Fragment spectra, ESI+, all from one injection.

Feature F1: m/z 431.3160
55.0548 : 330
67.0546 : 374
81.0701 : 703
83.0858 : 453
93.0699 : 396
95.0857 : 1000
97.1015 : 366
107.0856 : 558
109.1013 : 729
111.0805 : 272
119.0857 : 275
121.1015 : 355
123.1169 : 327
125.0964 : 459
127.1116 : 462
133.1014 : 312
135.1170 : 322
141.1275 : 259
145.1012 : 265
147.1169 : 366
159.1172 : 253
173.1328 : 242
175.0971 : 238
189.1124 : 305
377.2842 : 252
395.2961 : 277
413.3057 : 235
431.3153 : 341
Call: C27H43O4+; most likely C27H42O4 as [M+H]+. No structure assigned. Confidence 0.84. RT = 308 s.
Peak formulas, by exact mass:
  431.3153 C27H43O4+ (precursor)
  413.3057 C27H41O3+
  395.2961 C27H39O2+
  377.2842 C27H37O+
  189.1124 C9H17O4+
  175.0971 C8H15O4+
  173.1328 C13H17+
  159.1172 C12H15+
  147.1169 C11H15+
  145.1012 C11H13+
  141.1275 C9H17O+
  135.1170 C10H15+
  133.1014 C10H13+
  127.1116 C8H15O+
  125.0964 C8H13O+
  123.1169 C9H15+
  121.1015 C9H13+
  119.0857 C9H11+
  111.0805 C7H11O+
  109.1013 C8H13+
  107.0856 C8H11+
  97.1015 C7H13+
  95.0857 C7H11+
  93.0699 C7H9+
  83.0858 C6H11+
  81.0701 C6H9+
  67.0546 C5H7+
  55.0548 C4H7+

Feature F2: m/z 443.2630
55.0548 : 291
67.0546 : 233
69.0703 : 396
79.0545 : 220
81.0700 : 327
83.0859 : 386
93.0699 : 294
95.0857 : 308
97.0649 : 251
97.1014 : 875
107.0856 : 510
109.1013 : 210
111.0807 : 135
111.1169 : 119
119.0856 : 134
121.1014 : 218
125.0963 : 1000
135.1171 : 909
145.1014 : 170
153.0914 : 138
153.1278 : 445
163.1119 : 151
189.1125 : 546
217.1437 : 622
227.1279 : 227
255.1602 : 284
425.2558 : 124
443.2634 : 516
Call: The ion is C23H39O8+. Confidence 0.93. RT = 308 s.
Peak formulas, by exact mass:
  443.2634 C23H39O8+ (precursor)
  425.2558 C23H37O7+
  255.1602 C14H23O4+
  227.1279 C12H19O4+
  217.1437 C11H21O4+
  189.1125 C9H17O4+
  163.1119 C11H15O+
  153.1278 C10H17O+
  153.0914 C9H13O2+
  145.1014 C11H13+
  135.1171 C10H15+
  125.0963 C8H13O+
  121.1014 C9H13+
  119.0856 C9H11+
  111.1169 C8H15+
  111.0807 C7H11O+
  109.1013 C8H13+
  107.0856 C8H11+
  97.1014 C7H13+
  97.0649 C6H9O+
  95.0857 C7H11+
  93.0699 C7H9+
  83.0859 C6H11+
  81.0700 C6H9+
  79.0545 C6H7+
  69.0703 C5H9+
  67.0546 C5H7+
  55.0548 C4H7+

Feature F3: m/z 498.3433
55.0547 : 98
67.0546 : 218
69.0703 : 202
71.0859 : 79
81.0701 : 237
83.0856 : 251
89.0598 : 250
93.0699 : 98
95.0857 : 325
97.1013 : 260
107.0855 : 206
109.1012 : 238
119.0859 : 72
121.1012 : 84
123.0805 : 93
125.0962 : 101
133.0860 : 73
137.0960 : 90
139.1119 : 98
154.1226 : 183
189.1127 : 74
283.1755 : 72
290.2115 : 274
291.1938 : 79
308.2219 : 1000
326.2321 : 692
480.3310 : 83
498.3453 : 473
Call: The ion is C27H48NO7+. Confidence 0.92. RT = 337 s.
Peak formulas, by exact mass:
  498.3453 C27H48NO7+ (precursor)
  480.3310 C27H46NO6+
  326.2321 C18H32NO4+
  308.2219 C18H30NO3+
  290.2115 C18H28NO2+
  283.1755 C12H27O7+
  189.1127 C9H17O4+
  154.1226 C9H16NO+
  139.1119 C9H15O+
  137.0960 C9H13O+
  125.0962 C8H13O+
  123.0805 C8H11O+
  121.1012 C9H13+
  119.0859 C9H11+
  109.1012 C8H13+
  107.0855 C8H11+
  97.1013 C7H13+
  95.0857 C7H11+
  93.0699 C7H9+
  83.0856 C6H11+
  81.0701 C6H9+
  71.0859 C5H11+
  69.0703 C5H9+
  67.0546 C5H7+
  55.0547 C4H7+

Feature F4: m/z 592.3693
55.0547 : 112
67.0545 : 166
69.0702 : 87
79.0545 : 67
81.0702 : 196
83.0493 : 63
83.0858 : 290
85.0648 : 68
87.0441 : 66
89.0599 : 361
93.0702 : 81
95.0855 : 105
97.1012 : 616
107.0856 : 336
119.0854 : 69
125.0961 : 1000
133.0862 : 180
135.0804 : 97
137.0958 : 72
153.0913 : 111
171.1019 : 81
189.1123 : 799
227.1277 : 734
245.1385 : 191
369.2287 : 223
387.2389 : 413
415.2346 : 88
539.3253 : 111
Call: C29H54NO11+; most likely C29H50O11 as [M+NH4]+. No structure assigned. Confidence 0.96. RT = 328 s.
Peak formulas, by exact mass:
  415.2346 C21H35O8+
  387.2389 C20H35O7+
  369.2287 C20H33O6+
  245.1385 C12H21O5+
  227.1277 C12H19O4+
  189.1123 C9H17O4+
  171.1019 C9H15O3+
  153.0913 C9H13O2+
  137.0958 C9H13O+
  135.0804 C9H11O+
  133.0862 C6H13O3+
  125.0961 C8H13O+
  119.0854 C9H11+
  107.0856 C8H11+
  97.1012 C7H13+
  95.0855 C7H11+
  93.0702 C7H9+
  89.0599 C4H9O2+
  87.0441 C4H7O2+
  85.0648 C5H9O+
  83.0858 C6H11+
  83.0493 C5H7O+
  81.0702 C6H9+
  79.0545 C6H7+
  69.0702 C5H9+
  67.0545 C5H7+
  55.0547 C4H7+

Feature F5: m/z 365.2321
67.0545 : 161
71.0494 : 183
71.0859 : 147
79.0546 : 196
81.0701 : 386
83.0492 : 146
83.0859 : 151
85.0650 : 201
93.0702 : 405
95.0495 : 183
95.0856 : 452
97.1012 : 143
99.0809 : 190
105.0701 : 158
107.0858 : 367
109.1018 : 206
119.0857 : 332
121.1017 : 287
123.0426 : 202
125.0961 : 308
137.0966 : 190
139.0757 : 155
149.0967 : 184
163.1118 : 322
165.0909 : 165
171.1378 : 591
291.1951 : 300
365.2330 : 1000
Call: The ion is C21H33O5+. Confidence 0.99. RT = 310 s.
Peak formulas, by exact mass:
  365.2330 C21H33O5+ (precursor)
  291.1951 C18H27O3+
  171.1378 C10H19O2+
  165.0909 C10H13O2+
  163.1118 C11H15O+
  149.0967 C10H13O+
  139.0757 C8H11O2+
  137.0966 C9H13O+
  125.0961 C8H13O+
  121.1017 C9H13+
  119.0857 C9H11+
  109.1018 C8H13+
  107.0858 C8H11+
  105.0701 C8H9+
  99.0809 C6H11O+
  97.1012 C7H13+
  95.0856 C7H11+
  95.0495 C6H7O+
  93.0702 C7H9+
  85.0650 C5H9O+
  83.0859 C6H11+
  83.0492 C5H7O+
  81.0701 C6H9+
  79.0546 C6H7+
  71.0859 C5H11+
  71.0494 C4H7O+
  67.0545 C5H7+

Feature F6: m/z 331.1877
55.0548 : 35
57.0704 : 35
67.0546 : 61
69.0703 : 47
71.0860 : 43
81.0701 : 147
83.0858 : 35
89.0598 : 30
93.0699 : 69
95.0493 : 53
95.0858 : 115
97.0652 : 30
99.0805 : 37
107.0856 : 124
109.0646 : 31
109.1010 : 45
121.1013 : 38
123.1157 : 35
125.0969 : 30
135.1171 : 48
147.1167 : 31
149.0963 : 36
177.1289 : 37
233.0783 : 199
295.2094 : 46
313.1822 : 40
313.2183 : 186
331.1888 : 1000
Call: C18H28NaO4+; most likely C18H28O4 as [M+Na]+. No structure assigned. Confidence 0.95. RT = 338 s.
Peak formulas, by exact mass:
  331.1888 C18H28NaO4+ (precursor)
  233.0783 C11H14NaO4+
  149.0963 C10H13O+
  147.1167 C11H15+
  135.1171 C10H15+
  125.0969 C8H13O+
  121.1013 C9H13+
  109.1010 C8H13+
  109.0646 C7H9O+
  107.0856 C8H11+
  99.0805 C6H11O+
  97.0652 C6H9O+
  95.0858 C7H11+
  95.0493 C6H7O+
  93.0699 C7H9+
  83.0858 C6H11+
  81.0701 C6H9+
  71.0860 C5H11+
  69.0703 C5H9+
  67.0546 C5H7+
  57.0704 C4H9+
  55.0548 C4H7+

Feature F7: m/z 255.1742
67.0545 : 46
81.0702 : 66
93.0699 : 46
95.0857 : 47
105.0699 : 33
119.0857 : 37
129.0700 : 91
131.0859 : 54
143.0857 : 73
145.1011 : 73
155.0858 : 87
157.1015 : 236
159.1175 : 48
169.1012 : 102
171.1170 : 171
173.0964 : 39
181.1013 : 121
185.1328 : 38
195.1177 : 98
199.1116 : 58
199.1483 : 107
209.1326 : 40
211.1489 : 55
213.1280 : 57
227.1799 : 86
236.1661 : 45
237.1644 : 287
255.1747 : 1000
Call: The ion is C18H23O+. Confidence 1.00. RT = 306 s.
Peak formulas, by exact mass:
  255.1747 C18H23O+ (precursor)
  237.1644 C18H21+
  227.1799 C17H23+
  213.1280 C15H17O+
  211.1489 C16H19+
  209.1326 C16H17+
  199.1483 C15H19+
  199.1116 C14H15O+
  195.1177 C15H15+
  185.1328 C14H17+
  181.1013 C14H13+
  173.0964 C12H13O+
  171.1170 C13H15+
  169.1012 C13H13+
  159.1175 C12H15+
  157.1015 C12H13+
  155.0858 C12H11+
  145.1011 C11H13+
  143.0857 C11H11+
  131.0859 C10H11+
  129.0700 C10H9+
  119.0857 C9H11+
  105.0699 C8H9+
  95.0857 C7H11+
  93.0699 C7H9+
  81.0702 C6H9+
  67.0545 C5H7+

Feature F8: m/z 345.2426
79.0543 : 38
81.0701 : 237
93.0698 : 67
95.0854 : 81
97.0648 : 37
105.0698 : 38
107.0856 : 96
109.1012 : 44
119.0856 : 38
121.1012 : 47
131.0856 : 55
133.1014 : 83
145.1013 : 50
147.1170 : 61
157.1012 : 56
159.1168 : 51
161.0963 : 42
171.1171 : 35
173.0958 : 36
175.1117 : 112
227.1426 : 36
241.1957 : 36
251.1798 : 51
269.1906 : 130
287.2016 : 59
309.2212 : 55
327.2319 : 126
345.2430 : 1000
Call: The ion is C22H33O3+. Confidence 1.00. RT = 314 s.
Possible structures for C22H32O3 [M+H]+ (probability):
  CC(C=O)C1CCC2C3C(=O)C=C4CC(O)CCC4(C)C3CCC12C (in silico) 0.08
  CC(C=O)C1CCC2C3=CC=C4CC(O)(O)CCC4(C)C3CCC21C 0.03
  CC(C=O)C1CCC2C3=CC=C4CCCC(O)(O)C4(C)C3CCC21C 0.03
  other 0.86
Peak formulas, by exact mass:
  345.2430 C22H33O3+ (precursor)
  327.2319 C22H31O2+
  309.2212 C22H29O+
  287.2016 C19H27O2+
  269.1906 C19H25O+
  251.1798 C19H23+
  241.1957 C18H25+
  227.1426 C16H19O+
  175.1117 C12H15O+
  173.0958 C12H13O+
  171.1171 C13H15+
  161.0963 C11H13O+
  159.1168 C12H15+
  157.1012 C12H13+
  147.1170 C11H15+
  145.1013 C11H13+
  133.1014 C10H13+
  131.0856 C10H11+
  121.1012 C9H13+
  119.0856 C9H11+
  109.1012 C8H13+
  107.0856 C8H11+
  105.0698 C8H9+
  97.0648 C6H9O+
  95.0854 C7H11+
  93.0698 C7H9+
  81.0701 C6H9+
  79.0543 C6H7+

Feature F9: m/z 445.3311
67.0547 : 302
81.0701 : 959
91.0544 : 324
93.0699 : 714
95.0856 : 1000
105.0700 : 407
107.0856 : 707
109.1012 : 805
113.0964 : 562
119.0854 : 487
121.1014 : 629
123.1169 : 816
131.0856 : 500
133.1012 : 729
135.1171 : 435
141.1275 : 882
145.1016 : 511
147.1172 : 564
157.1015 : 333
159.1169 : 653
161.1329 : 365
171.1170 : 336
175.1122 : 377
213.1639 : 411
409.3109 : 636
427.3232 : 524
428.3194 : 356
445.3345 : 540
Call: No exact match. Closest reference: Deoxycholic acid, CC(CCC(=O)O)C1CCC2C3CCC4CC(O)CCC4(C)C3CC(O)C12C ([M+H-H2O]+ 375.2894), shifted by +70.0419 (+C4H6O). That gives C28H45O4+. Treat the relationship as a lead only. RT = 317 s.
Peak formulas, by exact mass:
  445.3345 C28H45O4+ (precursor)
  427.3232 C28H43O3+
  409.3109 C28H41O2+
  175.1122 C12H15O+
  171.1170 C13H15+
  161.1329 C12H17+
  159.1169 C12H15+
  157.1015 C12H13+
  147.1172 C11H15+
  145.1016 C11H13+
  135.1171 C10H15+
  133.1012 C10H13+
  131.0856 C10H11+
  123.1169 C9H15+
  121.1014 C9H13+
  119.0854 C9H11+
  109.1012 C8H13+
  107.0856 C8H11+
  105.0700 C8H9+
  95.0856 C7H11+
  93.0699 C7H9+
  91.0544 C7H7+
  81.0701 C6H9+
  67.0547 C5H7+

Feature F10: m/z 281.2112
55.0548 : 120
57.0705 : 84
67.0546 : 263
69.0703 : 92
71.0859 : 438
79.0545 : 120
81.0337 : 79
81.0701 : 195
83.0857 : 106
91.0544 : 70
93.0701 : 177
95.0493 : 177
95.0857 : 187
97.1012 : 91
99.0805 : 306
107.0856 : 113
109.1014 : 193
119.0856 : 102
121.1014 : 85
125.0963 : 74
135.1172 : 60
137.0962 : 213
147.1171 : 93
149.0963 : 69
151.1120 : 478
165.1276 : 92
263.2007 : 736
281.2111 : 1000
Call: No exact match. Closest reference: FA 18:2;O ([M+H]+ 297.2424), shifted by -16.0313 (-CH4). That gives C17H28O3 ([M+H]+). The scaffold is a hypothesis. RT = 338 s.
Peak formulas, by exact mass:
  281.2111 C17H29O3+ (precursor)
  263.2007 C17H27O2+
  165.1276 C11H17O+
  151.1120 C10H15O+
  149.0963 C10H13O+
  147.1171 C11H15+
  137.0962 C9H13O+
  135.1172 C10H15+
  125.0963 C8H13O+
  121.1014 C9H13+
  119.0856 C9H11+
  109.1014 C8H13+
  107.0856 C8H11+
  99.0805 C6H11O+
  97.1012 C7H13+
  95.0857 C7H11+
  95.0493 C6H7O+
  93.0701 C7H9+
  91.0544 C7H7+
  83.0857 C6H11+
  81.0701 C6H9+
  81.0337 C5H5O+
  79.0545 C6H7+
  71.0859 C5H11+
  69.0703 C5H9+
  67.0546 C5H7+
  57.0705 C4H9+
  55.0548 C4H7+

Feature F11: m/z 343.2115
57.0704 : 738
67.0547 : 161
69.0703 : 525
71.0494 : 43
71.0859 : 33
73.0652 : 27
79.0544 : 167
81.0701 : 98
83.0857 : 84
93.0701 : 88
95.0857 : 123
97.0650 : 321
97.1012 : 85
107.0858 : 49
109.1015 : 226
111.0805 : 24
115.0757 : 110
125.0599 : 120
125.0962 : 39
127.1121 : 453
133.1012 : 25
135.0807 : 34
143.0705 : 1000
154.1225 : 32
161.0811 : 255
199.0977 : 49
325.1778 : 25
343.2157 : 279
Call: The ion is C18H31O6+. Confidence 0.94. RT = 327 s.
Peak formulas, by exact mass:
  343.2157 C18H31O6+ (precursor)
  199.0977 C10H15O4+
  161.0811 C7H13O4+
  143.0705 C7H11O3+
  127.1121 C8H15O+
  125.0599 C7H9O2+
  115.0757 C6H11O2+
  109.1015 C8H13+
  107.0858 C8H11+
  97.1012 C7H13+
  97.0650 C6H9O+
  95.0857 C7H11+
  93.0701 C7H9+
  83.0857 C6H11+
  81.0701 C6H9+
  79.0544 C6H7+
  71.0494 C4H7O+
  69.0703 C5H9+
  67.0547 C5H7+
  57.0704 C4H9+

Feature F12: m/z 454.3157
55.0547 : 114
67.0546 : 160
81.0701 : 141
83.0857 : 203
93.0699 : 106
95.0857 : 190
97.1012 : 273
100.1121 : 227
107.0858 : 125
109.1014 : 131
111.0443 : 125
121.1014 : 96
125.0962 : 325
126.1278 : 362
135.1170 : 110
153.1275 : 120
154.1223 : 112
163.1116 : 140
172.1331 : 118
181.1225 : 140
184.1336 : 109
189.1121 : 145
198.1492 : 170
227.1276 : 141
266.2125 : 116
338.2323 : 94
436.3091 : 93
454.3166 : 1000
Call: Tentative composition C25H44NO6+. Confidence 0.77. RT = 337 s.
Peak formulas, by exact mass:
  454.3166 C25H44NO6+ (precursor)
  338.2323 C19H32NO4+
  266.2125 C16H28NO2+
  227.1276 C12H19O4+
  198.1492 C11H20NO2+
  189.1121 C9H17O4+
  184.1336 C10H18NO2+
  181.1225 C11H17O2+
  172.1331 C9H18NO2+
  163.1116 C11H15O+
  154.1223 C9H16NO+
  153.1275 C10H17O+
  135.1170 C10H15+
  126.1278 C8H16N+
  125.0962 C8H13O+
  121.1014 C9H13+
  111.0443 C6H7O2+
  109.1014 C8H13+
  107.0858 C8H11+
  100.1121 C6H14N+
  97.1012 C7H13+
  95.0857 C7H11+
  93.0699 C7H9+
  83.0857 C6H11+
  81.0701 C6H9+
  67.0546 C5H7+
  55.0547 C4H7+

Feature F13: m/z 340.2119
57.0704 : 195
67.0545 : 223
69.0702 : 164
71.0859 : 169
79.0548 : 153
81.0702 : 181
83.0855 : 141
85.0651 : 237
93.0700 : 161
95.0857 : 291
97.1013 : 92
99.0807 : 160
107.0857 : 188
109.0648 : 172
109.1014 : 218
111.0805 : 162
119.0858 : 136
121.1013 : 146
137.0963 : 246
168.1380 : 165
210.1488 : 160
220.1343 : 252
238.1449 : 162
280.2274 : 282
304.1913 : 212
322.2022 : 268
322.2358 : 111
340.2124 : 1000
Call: The ion is C18H30NO5+. Confidence 0.91. RT = 302 s.
Peak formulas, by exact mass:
  340.2124 C18H30NO5+ (precursor)
  322.2022 C18H28NO4+
  304.1913 C18H26NO3+
  238.1449 C13H20NO3+
  220.1343 C13H18NO2+
  210.1488 C12H20NO2+
  168.1380 C10H18NO+
  137.0963 C9H13O+
  121.1013 C9H13+
  119.0858 C9H11+
  111.0805 C7H11O+
  109.1014 C8H13+
  109.0648 C7H9O+
  107.0857 C8H11+
  99.0807 C6H11O+
  97.1013 C7H13+
  95.0857 C7H11+
  93.0700 C7H9+
  85.0651 C5H9O+
  83.0855 C6H11+
  81.0702 C6H9+
  79.0548 C6H7+
  71.0859 C5H11+
  69.0702 C5H9+
  67.0545 C5H7+
  57.0704 C4H9+

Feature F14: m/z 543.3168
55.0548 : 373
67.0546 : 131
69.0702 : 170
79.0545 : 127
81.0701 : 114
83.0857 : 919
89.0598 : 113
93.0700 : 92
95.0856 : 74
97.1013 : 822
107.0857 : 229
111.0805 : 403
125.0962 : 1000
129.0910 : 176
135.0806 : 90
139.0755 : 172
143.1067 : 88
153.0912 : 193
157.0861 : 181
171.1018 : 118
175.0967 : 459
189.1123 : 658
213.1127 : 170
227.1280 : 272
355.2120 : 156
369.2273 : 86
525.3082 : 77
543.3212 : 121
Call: The ion is C28H47O10+. This ion alone may not settle the call. Confidence 0.94. RT = 315 s.
Peak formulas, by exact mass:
  543.3212 C28H47O10+ (precursor)
  525.3082 C28H45O9+
  369.2273 C20H33O6+
  355.2120 C19H31O6+
  227.1280 C12H19O4+
  213.1127 C11H17O4+
  189.1123 C9H17O4+
  175.0967 C8H15O4+
  171.1018 C9H15O3+
  157.0861 C8H13O3+
  153.0912 C9H13O2+
  143.1067 C8H15O2+
  139.0755 C8H11O2+
  135.0806 C9H11O+
  129.0910 C7H13O2+
  125.0962 C8H13O+
  111.0805 C7H11O+
  107.0857 C8H11+
  97.1013 C7H13+
  95.0856 C7H11+
  93.0700 C7H9+
  89.0598 C4H9O2+
  83.0857 C6H11+
  81.0701 C6H9+
  79.0545 C6H7+
  69.0702 C5H9+
  67.0546 C5H7+
  55.0548 C4H7+

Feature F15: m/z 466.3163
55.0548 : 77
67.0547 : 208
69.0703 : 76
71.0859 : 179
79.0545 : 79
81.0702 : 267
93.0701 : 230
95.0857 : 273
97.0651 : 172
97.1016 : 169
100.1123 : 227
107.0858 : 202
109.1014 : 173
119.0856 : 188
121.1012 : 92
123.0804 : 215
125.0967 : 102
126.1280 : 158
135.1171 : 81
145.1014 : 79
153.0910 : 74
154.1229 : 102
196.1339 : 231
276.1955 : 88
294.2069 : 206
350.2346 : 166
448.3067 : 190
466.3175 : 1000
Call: The ion is C26H44NO6+. Confidence 0.99. RT = 342 s.
Peak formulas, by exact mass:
  466.3175 C26H44NO6+ (precursor)
  448.3067 C26H42NO5+
  350.2346 C20H32NO4+
  294.2069 C17H28NO3+
  276.1955 C17H26NO2+
  196.1339 C11H18NO2+
  154.1229 C9H16NO+
  153.0910 C9H13O2+
  145.1014 C11H13+
  135.1171 C10H15+
  126.1280 C8H16N+
  125.0967 C8H13O+
  123.0804 C8H11O+
  121.1012 C9H13+
  119.0856 C9H11+
  109.1014 C8H13+
  107.0858 C8H11+
  100.1123 C6H14N+
  97.1016 C7H13+
  97.0651 C6H9O+
  95.0857 C7H11+
  93.0701 C7H9+
  81.0702 C6H9+
  79.0545 C6H7+
  71.0859 C5H11+
  69.0703 C5H9+
  67.0547 C5H7+
  55.0548 C4H7+

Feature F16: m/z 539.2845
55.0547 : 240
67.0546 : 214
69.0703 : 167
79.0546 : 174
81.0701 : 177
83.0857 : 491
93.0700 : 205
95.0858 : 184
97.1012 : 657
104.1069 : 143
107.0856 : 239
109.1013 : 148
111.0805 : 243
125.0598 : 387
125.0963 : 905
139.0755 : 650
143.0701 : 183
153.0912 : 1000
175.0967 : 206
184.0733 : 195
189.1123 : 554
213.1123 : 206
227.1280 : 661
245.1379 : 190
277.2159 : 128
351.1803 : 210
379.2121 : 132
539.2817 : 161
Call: The ion is C28H43O10+. Confidence 0.93. RT = 312 s.
Peak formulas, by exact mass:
  539.2817 C28H43O10+ (precursor)
  379.2121 C21H31O6+
  351.1803 C19H27O6+
  277.2159 C18H29O2+
  245.1379 C12H21O5+
  227.1280 C12H19O4+
  213.1123 C11H17O4+
  189.1123 C9H17O4+
  184.0733 C9H12O4+•
  175.0967 C8H15O4+
  153.0912 C9H13O2+
  143.0701 C7H11O3+
  139.0755 C8H11O2+
  125.0963 C8H13O+
  125.0598 C7H9O2+
  111.0805 C7H11O+
  109.1013 C8H13+
  107.0856 C8H11+
  97.1012 C7H13+
  95.0858 C7H11+
  93.0700 C7H9+
  83.0857 C6H11+
  81.0701 C6H9+
  79.0546 C6H7+
  69.0703 C5H9+
  67.0546 C5H7+
  55.0547 C4H7+

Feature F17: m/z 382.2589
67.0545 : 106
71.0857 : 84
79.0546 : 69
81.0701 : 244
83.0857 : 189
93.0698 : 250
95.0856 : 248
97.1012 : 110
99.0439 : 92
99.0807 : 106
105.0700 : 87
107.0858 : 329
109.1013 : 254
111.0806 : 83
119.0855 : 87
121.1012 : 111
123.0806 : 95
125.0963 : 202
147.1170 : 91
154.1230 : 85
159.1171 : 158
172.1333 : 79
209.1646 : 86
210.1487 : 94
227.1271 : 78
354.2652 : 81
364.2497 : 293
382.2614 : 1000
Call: The ion is C21H36NO5+. Confidence 0.97. RT = 315 s.
Peak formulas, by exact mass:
  382.2614 C21H36NO5+ (precursor)
  364.2497 C21H34NO4+
  354.2652 C20H36NO4+
  227.1271 C12H19O4+
  210.1487 C12H20NO2+
  172.1333 C9H18NO2+
  159.1171 C12H15+
  154.1230 C9H16NO+
  147.1170 C11H15+
  125.0963 C8H13O+
  123.0806 C8H11O+
  121.1012 C9H13+
  119.0855 C9H11+
  111.0806 C7H11O+
  109.1013 C8H13+
  107.0858 C8H11+
  105.0700 C8H9+
  99.0807 C6H11O+
  99.0439 C5H7O2+
  97.1012 C7H13+
  95.0856 C7H11+
  93.0698 C7H9+
  83.0857 C6H11+
  81.0701 C6H9+
  79.0546 C6H7+
  71.0857 C5H11+
  67.0545 C5H7+

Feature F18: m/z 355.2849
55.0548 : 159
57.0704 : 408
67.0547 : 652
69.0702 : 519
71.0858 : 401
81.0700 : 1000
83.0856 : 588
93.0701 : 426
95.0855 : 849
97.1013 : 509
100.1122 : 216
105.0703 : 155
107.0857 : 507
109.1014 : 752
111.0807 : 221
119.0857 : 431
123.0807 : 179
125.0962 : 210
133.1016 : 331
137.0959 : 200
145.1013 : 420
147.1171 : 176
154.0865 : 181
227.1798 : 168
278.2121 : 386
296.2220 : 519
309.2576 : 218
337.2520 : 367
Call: The ion is C21H39O4+. Confidence 1.00. RT = 331 s.
Peak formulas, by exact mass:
  147.1171 C11H15+
  145.1013 C11H13+
  137.0959 C9H13O+
  133.1016 C10H13+
  125.0962 C8H13O+
  123.0807 C8H11O+
  119.0857 C9H11+
  111.0807 C7H11O+
  109.1014 C8H13+
  107.0857 C8H11+
  105.0703 C8H9+
  97.1013 C7H13+
  95.0855 C7H11+
  93.0701 C7H9+
  83.0856 C6H11+
  81.0700 C6H9+
  71.0858 C5H11+
  69.0702 C5H9+
  67.0547 C5H7+
  57.0704 C4H9+
  55.0548 C4H7+

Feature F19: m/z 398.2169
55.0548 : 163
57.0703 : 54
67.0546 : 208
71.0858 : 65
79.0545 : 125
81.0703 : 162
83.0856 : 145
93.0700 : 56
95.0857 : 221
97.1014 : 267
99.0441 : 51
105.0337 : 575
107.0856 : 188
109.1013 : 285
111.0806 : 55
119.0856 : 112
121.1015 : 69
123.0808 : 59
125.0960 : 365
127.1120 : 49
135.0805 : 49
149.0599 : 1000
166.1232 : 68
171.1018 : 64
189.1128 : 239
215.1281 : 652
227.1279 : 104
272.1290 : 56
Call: C20H32NO7+; most likely C20H28O7 as [M+NH4]+. No structure assigned. Likely class: Benzene and substituted derivatives. Confidence 0.97. RT = 321 s.
Possible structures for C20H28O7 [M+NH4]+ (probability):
  O=C(O)CCCCCCCC(=O)OCCOCCOC(=O)c1ccccc1 (in silico) 0.20
  other 0.80
Peak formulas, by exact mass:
  227.1279 C12H19O4+
  215.1281 C11H19O4+
  189.1128 C9H17O4+
  171.1018 C9H15O3+
  166.1232 C10H16NO+
  149.0599 C9H9O2+
  135.0805 C9H11O+
  127.1120 C8H15O+
  125.0960 C8H13O+
  123.0808 C8H11O+
  121.1015 C9H13+
  119.0856 C9H11+
  111.0806 C7H11O+
  109.1013 C8H13+
  107.0856 C8H11+
  105.0337 C7H5O+
  99.0441 C5H7O2+
  97.1014 C7H13+
  95.0857 C7H11+
  93.0700 C7H9+
  83.0856 C6H11+
  81.0703 C6H9+
  79.0545 C6H7+
  71.0858 C5H11+
  67.0546 C5H7+
  57.0703 C4H9+
  55.0548 C4H7+

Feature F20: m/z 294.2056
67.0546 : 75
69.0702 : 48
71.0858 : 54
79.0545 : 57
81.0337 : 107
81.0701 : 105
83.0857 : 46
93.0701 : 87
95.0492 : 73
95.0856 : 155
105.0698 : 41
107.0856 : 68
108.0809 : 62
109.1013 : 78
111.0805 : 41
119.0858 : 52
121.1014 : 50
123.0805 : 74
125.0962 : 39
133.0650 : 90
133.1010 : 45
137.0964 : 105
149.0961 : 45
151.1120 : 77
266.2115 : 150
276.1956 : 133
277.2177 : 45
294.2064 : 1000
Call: The ion is C17H28NO3+. Confidence 0.99. RT = 332 s.
Peak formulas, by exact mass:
  294.2064 C17H28NO3+ (precursor)
  276.1956 C17H26NO2+
  266.2115 C16H28NO2+
  151.1120 C10H15O+
  149.0961 C10H13O+
  137.0964 C9H13O+
  133.1010 C10H13+
  133.0650 C9H9O+
  125.0962 C8H13O+
  123.0805 C8H11O+
  121.1014 C9H13+
  119.0858 C9H11+
  111.0805 C7H11O+
  109.1013 C8H13+
  108.0809 C7H10N+
  107.0856 C8H11+
  105.0698 C8H9+
  95.0856 C7H11+
  95.0492 C6H7O+
  93.0701 C7H9+
  83.0857 C6H11+
  81.0701 C6H9+
  81.0337 C5H5O+
  79.0545 C6H7+
  71.0858 C5H11+
  69.0702 C5H9+
  67.0546 C5H7+

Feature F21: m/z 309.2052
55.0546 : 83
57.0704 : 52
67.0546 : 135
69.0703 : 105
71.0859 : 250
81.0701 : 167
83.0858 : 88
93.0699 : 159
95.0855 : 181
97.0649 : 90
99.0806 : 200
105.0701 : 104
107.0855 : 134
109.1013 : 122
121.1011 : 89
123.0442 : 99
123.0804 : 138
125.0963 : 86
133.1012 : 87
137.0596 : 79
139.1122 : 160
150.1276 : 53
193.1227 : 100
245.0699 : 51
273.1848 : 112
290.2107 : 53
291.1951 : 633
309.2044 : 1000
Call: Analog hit: FA 18:2;O3 | [M+H-2H2O]+ | delta +15.9949 | +O. That gives C18H29O4+. The formula is firmer than the structure. RT = 332 s.
Peak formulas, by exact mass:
  309.2044 C18H29O4+ (precursor)
  291.1951 C18H27O3+
  273.1848 C18H25O2+
  139.1122 C9H15O+
  137.0596 C8H9O2+
  133.1012 C10H13+
  125.0963 C8H13O+
  123.0804 C8H11O+
  123.0442 C7H7O2+
  121.1011 C9H13+
  109.1013 C8H13+
  107.0855 C8H11+
  105.0701 C8H9+
  99.0806 C6H11O+
  97.0649 C6H9O+
  95.0855 C7H11+
  93.0699 C7H9+
  83.0858 C6H11+
  81.0701 C6H9+
  69.0703 C5H9+
  67.0546 C5H7+
  55.0546 C4H7+

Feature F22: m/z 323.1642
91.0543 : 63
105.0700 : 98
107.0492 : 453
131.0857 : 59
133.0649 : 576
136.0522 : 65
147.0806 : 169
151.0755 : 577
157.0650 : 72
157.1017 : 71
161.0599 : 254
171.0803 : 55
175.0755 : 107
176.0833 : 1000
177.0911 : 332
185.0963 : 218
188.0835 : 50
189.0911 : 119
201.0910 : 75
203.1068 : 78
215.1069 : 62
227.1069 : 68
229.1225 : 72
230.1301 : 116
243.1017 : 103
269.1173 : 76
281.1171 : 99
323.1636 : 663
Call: Formula only (level 4): ion C21H23O3+; adduct uncertain. RT = 339 s.
Peak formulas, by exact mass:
  323.1636 C21H23O3+ (precursor)
  281.1171 C18H17O3+
  269.1173 C17H17O3+
  243.1017 C15H15O3+
  230.1301 C15H18O2+•
  229.1225 C15H17O2+
  227.1069 C15H15O2+
  215.1069 C14H15O2+
  203.1068 C13H15O2+
  201.0910 C13H13O2+
  189.0911 C12H13O2+
  185.0963 C13H13O+
  177.0911 C11H13O2+
  176.0833 C11H12O2+•
  175.0755 C11H11O2+
  171.0803 C12H11O+
  161.0599 C10H9O2+
  157.1017 C12H13+
  157.0650 C11H9O+
  151.0755 C9H11O2+
  147.0806 C10H11O+
  133.0649 C9H9O+
  131.0857 C10H11+
  107.0492 C7H7O+
  105.0700 C8H9+
  91.0543 C7H7+

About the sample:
Organism: Homo sapiens
Mass spectrometer: Q Exactive
Study design: Study assesses how swabs used for collecting fecal samples affect LC-MS metabolomics. Swab types S1, S2 and S3 were extracted with water, ethanol or methanol at different concentrations, alongside swab-free blanks and fecal dilution series.
Material: feces
Swab type: S3
Extract: 50% ethanol
Method: C18 RP-UHPLC Q Exactive positive
Dataset: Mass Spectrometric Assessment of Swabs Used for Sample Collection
